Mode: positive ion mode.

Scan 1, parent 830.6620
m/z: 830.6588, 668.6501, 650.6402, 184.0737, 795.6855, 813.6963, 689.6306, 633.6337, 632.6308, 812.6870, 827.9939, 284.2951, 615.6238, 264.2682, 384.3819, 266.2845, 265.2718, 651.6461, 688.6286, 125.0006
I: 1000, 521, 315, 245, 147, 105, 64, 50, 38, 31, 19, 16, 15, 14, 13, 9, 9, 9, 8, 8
ion: C47H93NO8P+ precursor, -, -, C5H15NO4P+, -, -, -, C46H81+, -, -, -, -, -, -, -, -, -, -, -, -
Annotation?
The ion is C47H93NO8P+. Estimated probability 0.94. Retention 507 s.

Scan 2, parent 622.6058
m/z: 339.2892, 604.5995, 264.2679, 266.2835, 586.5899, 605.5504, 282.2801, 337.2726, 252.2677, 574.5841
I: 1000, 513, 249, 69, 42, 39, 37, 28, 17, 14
ion: C21H39O3+, C40H78NO2+ loss of H2O, C18H34N+, C18H36N+, C40H76NO+ loss of 2 H2O, -, -, -, -, -
Best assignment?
C40H80NO3+; most likely C40H79NO3 as [M+H]+. No structure assigned. Estimated probability 0.99. Retention 514 s.

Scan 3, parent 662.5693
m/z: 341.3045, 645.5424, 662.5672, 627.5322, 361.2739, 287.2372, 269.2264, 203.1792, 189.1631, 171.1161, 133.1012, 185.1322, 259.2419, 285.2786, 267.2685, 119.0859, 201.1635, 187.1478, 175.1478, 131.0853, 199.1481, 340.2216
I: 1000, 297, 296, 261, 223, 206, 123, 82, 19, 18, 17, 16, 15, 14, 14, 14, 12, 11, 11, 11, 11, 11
ion: C21H41O3+, C41H73O5+ loss of NH3, C41H76NO5+ precursor, C41H71O4+ loss of H2O + NH3, C23H37O3+, C20H31O+, C20H29+, C15H23+, -, -, -, -, -, -, -, -, -, -, -, -, -, -
Best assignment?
Head-group and chain ions give diacylglycerol: DG 18:0_20:4, C41H72O5, [M+NH4]+. Chain lengths come from the fragments; sn-positions and double-bond positions are open. Retention 494 s.

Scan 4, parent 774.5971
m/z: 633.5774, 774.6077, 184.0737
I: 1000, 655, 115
ion: -, C43H85NO8P+ precursor, C5H15NO4P+
What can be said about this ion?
The ion is C43H85NO8P+. Estimated probability 0.96. Retention 484 s.

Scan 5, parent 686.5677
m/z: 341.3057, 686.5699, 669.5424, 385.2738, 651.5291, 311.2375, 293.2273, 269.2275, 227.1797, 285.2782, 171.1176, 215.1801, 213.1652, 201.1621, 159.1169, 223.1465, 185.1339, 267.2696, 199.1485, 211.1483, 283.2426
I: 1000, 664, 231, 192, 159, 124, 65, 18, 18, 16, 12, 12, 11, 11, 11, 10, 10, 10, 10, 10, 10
ion: C21H41O3+, C43H76NO5+ precursor, C43H73O5+ loss of NH3, C25H37O3+, -, C22H31O+, C22H29+, C20H29+, C17H23+, C18H37O2+, C13H15+, C16H23+, C16H21+, -, C12H15+, -, C14H17+, C18H35O+, C15H19+, C16H19+, C21H31+
Annotation?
C43H72O5, [M+NH4]+: DG 18:0_22:6 or an isomer (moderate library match). Double-bond positions are not determined. Retention 481 s.

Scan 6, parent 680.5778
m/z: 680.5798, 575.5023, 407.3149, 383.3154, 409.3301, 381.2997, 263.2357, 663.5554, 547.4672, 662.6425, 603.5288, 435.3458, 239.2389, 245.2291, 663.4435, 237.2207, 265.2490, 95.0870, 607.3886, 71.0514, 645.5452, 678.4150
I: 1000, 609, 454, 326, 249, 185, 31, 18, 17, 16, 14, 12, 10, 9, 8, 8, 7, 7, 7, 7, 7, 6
ion: C41H78NO6+ precursor, C37H67O4+, C25H43O4+, C23H43O4+, C25H45O4+, C23H41O4+, C18H31O+, -, -, -, -, -, -, -, -, -, -, -, -, -, -, -
What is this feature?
C41H78NO6+; most likely C41H74O6 as [M+NH4]+. No structure assigned. Class: Glycerolipids. Estimated probability 0.99. Retention 514 s.

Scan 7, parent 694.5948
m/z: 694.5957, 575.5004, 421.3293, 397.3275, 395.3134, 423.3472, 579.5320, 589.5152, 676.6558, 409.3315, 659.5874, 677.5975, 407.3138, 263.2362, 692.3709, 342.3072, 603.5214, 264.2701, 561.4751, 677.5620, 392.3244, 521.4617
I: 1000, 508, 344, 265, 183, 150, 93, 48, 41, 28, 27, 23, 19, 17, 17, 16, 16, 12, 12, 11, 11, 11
ion: C42H80NO6+ precursor, C37H67O4+, C26H45O4+, -, C24H43O4+, C26H47O4+, C37H71O4+, -, -, C25H45O4+, -, -, -, -, -, -, -, -, -, -, -, -
Which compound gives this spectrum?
C42H80NO6+; most likely C42H76O6 as [M+NH4]+. No structure assigned. Class: Glycerolipids. Estimated probability 0.96. Retention 527 s.

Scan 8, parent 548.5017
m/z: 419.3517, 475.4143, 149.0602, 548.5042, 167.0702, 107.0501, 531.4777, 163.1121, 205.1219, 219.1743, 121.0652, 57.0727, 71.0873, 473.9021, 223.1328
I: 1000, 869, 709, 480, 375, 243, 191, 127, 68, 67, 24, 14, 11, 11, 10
ion: C27H47O3+, C31H55O3+ loss of C4H11N, C9H9O2+, C35H66NO3+ precursor, C9H11O3+, C7H7O+, C35H63O3+ loss of NH3, C11H15O+, C13H17O2+, C15H23O+, -, -, -, -, -
Identity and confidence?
The ion is C35H66NO3+. Estimated probability 1.00. Retention 493 s.

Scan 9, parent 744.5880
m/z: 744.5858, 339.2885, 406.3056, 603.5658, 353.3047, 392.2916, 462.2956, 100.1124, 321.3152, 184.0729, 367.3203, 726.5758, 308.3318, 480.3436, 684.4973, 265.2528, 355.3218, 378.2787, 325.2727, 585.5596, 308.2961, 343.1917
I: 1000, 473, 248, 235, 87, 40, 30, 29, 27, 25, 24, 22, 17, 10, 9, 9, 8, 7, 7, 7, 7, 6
ion: C42H83NO7P+ precursor, C21H39O3+, C25H42O4+•, -, C22H41O3+, C20H43NO4P+, C23H45NO6P+, C6H14N+, C22H41O+, C5H15NO4P+, C23H43O3+, C42H81NO6P+ loss of H2O, -, -, -, -, -, -, -, -, -, -
What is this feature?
The ion is C42H83NO7P+. Class: Glycerophospholipids. Estimated probability 0.99. Retention 486 s.

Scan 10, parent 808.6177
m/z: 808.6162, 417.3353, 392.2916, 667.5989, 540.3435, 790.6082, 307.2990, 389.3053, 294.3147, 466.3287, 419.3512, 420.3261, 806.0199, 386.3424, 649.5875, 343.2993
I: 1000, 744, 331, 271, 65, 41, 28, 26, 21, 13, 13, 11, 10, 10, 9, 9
ion: C47H87NO7P+ precursor, C27H45O3+, C20H43NO4P+, -, -, -, C21H39O+, -, C20H40N+, C23H49NO6P+, -, -, -, C26H44NO+, -, C24H39O+
What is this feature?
Level 3: C47H86NO7P | [M+H]+ | PE O-42:5 or isomer. Retention 492 s.

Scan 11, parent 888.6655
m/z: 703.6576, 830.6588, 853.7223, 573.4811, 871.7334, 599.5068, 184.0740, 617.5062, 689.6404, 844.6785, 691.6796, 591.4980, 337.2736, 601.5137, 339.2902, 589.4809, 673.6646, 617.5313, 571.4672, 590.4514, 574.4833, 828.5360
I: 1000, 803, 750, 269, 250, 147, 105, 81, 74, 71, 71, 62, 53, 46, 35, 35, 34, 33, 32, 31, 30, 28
ion: -, C47H93NO8P+ loss of C2H2O2, -, C36H63NO4+•, -, -, -, -, -, C48H95NO8P+ loss of CO2, -, C37H67O5+, C21H37O3+, -, -, -, -, -, -, -, -, -
Which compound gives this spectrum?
PS 43:1, C49H94NO10P, [M+H]+; phosphatidylserine by its class-specific fragments. Retention 530 s.

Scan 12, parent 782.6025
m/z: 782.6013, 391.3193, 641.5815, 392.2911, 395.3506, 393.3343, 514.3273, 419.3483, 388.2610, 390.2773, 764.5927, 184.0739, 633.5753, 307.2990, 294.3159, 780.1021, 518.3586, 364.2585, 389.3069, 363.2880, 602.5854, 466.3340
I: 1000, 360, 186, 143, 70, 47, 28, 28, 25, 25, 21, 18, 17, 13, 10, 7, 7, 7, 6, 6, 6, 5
ion: C45H85NO7P+ precursor, C25H43O3+, -, C20H43NO4P+, C25H47O3+, C25H45O3+, C27H49NO6P+, -, C20H39NO4P+, -, C45H83NO6P+ loss of H2O, C5H15NO4P+, -, -, -, -, -, -, -, -, -, -
Which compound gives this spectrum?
C45H85NO7P+; most likely C45H84NO7P as [M+H]+. No structure assigned. Estimated probability 0.99. Retention 484 s.

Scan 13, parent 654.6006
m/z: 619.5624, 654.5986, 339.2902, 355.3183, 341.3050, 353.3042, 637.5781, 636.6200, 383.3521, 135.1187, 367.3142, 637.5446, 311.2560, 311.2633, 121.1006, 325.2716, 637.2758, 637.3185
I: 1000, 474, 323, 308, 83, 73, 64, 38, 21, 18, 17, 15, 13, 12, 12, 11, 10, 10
ion: -, C40H80NO5+ precursor, C21H39O3+, -, C21H41O3+, C22H41O3+, C40H77O5+ loss of NH3, -, -, -, -, -, -, -, -, -, -, -
What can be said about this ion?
Head-group and chain ions give diacylglycerol: DG 18:1_19:0, C40H76O5, [M+NH4]+. Retention 526 s.

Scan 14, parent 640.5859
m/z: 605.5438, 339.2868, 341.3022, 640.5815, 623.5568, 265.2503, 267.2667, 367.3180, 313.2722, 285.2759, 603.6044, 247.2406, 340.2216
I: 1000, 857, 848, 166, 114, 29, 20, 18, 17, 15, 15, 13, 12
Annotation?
Level 4: C39H78NO5+. Retention 509 s.

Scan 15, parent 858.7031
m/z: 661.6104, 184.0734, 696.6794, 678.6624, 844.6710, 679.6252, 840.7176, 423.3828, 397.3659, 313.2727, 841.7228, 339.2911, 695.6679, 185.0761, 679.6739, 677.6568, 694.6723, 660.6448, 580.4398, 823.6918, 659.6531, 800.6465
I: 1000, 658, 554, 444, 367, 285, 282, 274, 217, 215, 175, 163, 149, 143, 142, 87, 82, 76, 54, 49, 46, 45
ion: C43H81O4+, -, C48H88O2+•, -, -, C43H83O5+, -, C27H51O3+, C25H49O3+, C19H37O3+, -, C21H39O3+, C48H87O2+, -, C48H87O+, C48H85O+, C44H88NO4+, C47H82N+, C30H62NO9+, -, C48H83+, -
Identity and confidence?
[M+NH4]+ of MGDG 40:1, C49H92O10 (rule-based lipid annotation). Retention 515 s.

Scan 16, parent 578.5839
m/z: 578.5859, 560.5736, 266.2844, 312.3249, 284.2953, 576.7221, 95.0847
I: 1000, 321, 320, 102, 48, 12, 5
ion: C38H76NO2+ precursor, C38H74NO+ loss of H2O, C18H36N+, C20H42NO+, C18H38NO+, -, -
Best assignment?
The ion is C38H76NO2+. Estimated probability 1.00. Retention 491 s.

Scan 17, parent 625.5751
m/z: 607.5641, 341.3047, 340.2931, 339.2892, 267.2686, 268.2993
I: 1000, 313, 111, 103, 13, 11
ion: C39H75O4+ loss of H2O, C21H41O3+, -, C21H39O3+, -, -
Which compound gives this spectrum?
Tentative composition C39H77O5+. Retention 532 s.

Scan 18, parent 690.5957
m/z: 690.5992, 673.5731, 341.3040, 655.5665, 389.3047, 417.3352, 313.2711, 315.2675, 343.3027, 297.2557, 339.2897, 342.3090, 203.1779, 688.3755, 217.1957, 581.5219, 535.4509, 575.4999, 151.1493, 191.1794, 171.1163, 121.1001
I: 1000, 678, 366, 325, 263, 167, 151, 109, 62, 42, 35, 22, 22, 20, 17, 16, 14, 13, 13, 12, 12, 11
ion: C43H80NO5+ precursor, C43H77O5+ loss of NH3, C21H41O3+, C43H75O4+ loss of H2O + NH3, C25H41O3+, C27H45O3+, -, C22H35O+, C24H39O+, -, C21H39O3+, -, -, -, -, -, -, -, -, -, -, -
Best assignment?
C43H80NO5+; most likely C43H76O5 as [M+NH4]+. No structure assigned. Class: Glycerolipids. Estimated probability 0.96. Retention 503 s.

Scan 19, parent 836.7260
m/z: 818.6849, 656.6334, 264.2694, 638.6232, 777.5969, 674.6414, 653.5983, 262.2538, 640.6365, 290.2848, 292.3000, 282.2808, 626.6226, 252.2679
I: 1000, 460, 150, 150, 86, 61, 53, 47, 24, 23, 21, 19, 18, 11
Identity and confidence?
Unassigned. Retention 482 s.

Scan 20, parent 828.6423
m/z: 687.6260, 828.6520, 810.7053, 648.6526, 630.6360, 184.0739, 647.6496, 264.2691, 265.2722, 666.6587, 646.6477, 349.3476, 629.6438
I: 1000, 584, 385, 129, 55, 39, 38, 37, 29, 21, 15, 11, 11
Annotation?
phosphatidylethanolamine; PE 42:2; C47H90NO8P; [M+H]+. Retention 515 s.

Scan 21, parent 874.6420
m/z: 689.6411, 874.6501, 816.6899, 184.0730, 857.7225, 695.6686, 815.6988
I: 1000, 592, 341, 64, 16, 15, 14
ion: -, C48H93NO10P+ precursor, -, C5H15NO4P+, -, -, -
Best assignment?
The ion is C48H93NO10P+. Estimated probability 1.00. Retention 505 s.

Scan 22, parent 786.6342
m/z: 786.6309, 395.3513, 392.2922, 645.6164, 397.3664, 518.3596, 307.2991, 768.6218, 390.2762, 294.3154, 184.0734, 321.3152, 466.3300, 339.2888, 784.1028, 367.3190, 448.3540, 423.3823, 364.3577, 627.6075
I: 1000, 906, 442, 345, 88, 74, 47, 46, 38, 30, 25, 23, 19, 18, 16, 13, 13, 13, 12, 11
ion: C45H89NO7P+ precursor, C25H47O3+, C20H43NO4P+, C43H81O3+, C25H49O3+, C27H53NO6P+, C21H39O+, -, C20H41NO4P+, C20H40N+, C5H15NO4P+, C22H41O+, C23H49NO6P+, C21H39O3+, -, -, C24H51NO4P+, C27H51O3+, C24H46NO+, C43H79O2+
Best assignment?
Level 3: C45H88NO7P | [M+H]+ | PE O-40:2 or isomer. Retention 527 s.

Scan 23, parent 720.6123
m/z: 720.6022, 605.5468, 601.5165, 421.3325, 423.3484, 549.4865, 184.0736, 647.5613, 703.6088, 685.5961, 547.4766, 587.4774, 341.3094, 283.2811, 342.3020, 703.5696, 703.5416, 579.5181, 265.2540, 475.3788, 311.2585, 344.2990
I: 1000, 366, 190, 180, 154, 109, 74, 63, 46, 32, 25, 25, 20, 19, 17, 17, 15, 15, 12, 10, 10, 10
ion: -, -, C39H69O4+, C26H45O4+, C26H47O4+, C35H65O4+, -, C41H75O5+ loss of C3H7NO, C44H81NO5+•, -, C35H63O4+, -, -, -, C20H40NO3+, -, -, -, -, -, -, -
What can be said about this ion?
[M+NH4]+ of TG 41:3, C44H78O6 (rule-based lipid annotation). Retention 535 s.

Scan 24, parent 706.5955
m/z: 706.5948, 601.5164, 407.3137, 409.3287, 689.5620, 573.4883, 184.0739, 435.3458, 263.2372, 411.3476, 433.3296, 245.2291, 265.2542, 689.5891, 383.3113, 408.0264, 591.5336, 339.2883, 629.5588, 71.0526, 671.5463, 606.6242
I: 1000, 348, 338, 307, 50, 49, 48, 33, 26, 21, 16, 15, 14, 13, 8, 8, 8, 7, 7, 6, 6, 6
ion: C43H80NO6+ precursor, C39H69O4+, C25H43O4+, -, -, C37H65O4+, -, C27H47O4+, C18H31O+, C25H47O4+, C27H45O4+, -, C18H33O+, -, -, -, -, -, -, -, -, -
Annotation?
Lipid: TG 40:3 (C43H76O6, [M+NH4]+). Retention 521 s.

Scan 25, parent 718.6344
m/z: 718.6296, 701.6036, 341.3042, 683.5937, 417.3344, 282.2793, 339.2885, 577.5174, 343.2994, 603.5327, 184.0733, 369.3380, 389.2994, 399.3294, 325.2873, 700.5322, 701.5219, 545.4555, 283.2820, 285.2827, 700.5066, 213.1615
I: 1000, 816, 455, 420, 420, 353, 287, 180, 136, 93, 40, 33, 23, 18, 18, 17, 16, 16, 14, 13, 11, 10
ion: C45H84NO5+ precursor, -, C21H41O3+, C45H79O4+ loss of H2O + NH3, C27H45O3+, C18H36NO+, C21H39O3+, C37H69O4+, C24H39O+, C39H71O4+, -, C23H45O3+, -, -, -, -, -, -, -, -, -, -
Annotation?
Formula only (level 4): ion C45H84NO5+; adduct uncertain. Retention 532 s.

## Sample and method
Organism or sample type: Mus musculus
Study design: Male mice of three strains (BKS, BL6, BTBR) with wild-type or db/+ or ob/+ genotypes were fed a control diet or a 54% lard high-fat diet for about 32 weeks. Lipidomics of sciatic nerve was used to find lipid changes linked to diet-induced peripheral neuropathy.
Sample metadata: genotype: wild type; treatment: control diet; strain: BL6 (C57BL/6J); material: sciatic nerve; method: QTOF positive mode; time: 36 weeks of age
Dataset: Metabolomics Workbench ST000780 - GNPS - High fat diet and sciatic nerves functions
